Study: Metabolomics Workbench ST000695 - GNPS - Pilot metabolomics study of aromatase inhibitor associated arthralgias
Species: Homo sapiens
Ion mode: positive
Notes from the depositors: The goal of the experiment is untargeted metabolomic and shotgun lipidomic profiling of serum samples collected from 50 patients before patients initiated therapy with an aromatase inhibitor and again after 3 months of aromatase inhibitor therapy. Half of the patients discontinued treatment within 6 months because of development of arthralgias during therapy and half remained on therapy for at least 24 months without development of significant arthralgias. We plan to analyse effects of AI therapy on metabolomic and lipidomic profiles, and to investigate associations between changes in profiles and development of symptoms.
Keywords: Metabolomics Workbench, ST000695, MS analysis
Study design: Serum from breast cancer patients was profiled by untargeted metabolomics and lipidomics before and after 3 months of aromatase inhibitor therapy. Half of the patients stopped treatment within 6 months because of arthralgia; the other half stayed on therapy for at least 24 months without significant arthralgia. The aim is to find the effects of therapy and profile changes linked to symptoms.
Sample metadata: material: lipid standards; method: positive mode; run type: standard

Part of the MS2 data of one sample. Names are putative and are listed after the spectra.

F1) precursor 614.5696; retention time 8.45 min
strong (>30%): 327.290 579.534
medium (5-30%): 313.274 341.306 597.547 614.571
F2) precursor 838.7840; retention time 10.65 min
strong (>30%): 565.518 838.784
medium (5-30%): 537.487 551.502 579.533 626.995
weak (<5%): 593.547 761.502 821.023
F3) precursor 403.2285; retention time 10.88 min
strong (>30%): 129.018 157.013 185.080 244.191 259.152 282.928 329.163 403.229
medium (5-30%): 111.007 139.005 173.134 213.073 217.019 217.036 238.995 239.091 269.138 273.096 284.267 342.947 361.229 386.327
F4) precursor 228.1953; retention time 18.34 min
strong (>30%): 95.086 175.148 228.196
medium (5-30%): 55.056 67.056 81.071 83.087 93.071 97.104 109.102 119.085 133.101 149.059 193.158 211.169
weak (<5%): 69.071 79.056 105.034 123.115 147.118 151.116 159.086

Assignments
F1 (614.5696): Lipid: DG 34:0 (C37H72O5, [M+NH4]+).
Peak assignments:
- 313.274: C19H37O3+
- 327.290: C20H39O3+
- 341.306: C21H41O3+
- 579.534: C37H71O4+ (loss of H2O + NH3)
- 597.547: C37H73O5+ (loss of NH3)
- 614.571: C37H76NO5+ precursor
F2 (838.7840): Level 3: TG 49:0 | C52H100O6 | [M+NH4]+.
Peak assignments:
- 537.487: C34H65O4+
- 551.502: C35H67O4+
- 565.518: C36H69O4+
- 579.533: C37H71O4+
- 593.547: C38H73O4+
- 838.784: C52H104NO6+ precursor
F3 (403.2285): No annotation.
F4 (228.1953): Composition C13H26NO2+; not identified further. Likely class: Fatty Acyls.
Peak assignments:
- 69.071: C5H9+ (loss of C8H17NO2)
- 81.071: C6H9+ (loss of C7H17NO2)
- 95.086: C7H11+ (loss of C6H15NO2)
- 109.102: C8H13+ (loss of C5H13NO2)
- 119.085: C9H11+ (loss of C4H15NO2)
- 133.101: C10H13+ (loss of C3H13NO2)
- 175.148: C13H19+ (loss of 2 H2O + NH3)
- 193.158: C13H21O+ (loss of H2O + NH3)
- 211.169: C13H23O2+ (loss of NH3)
- 228.196: C13H26NO2+ precursor
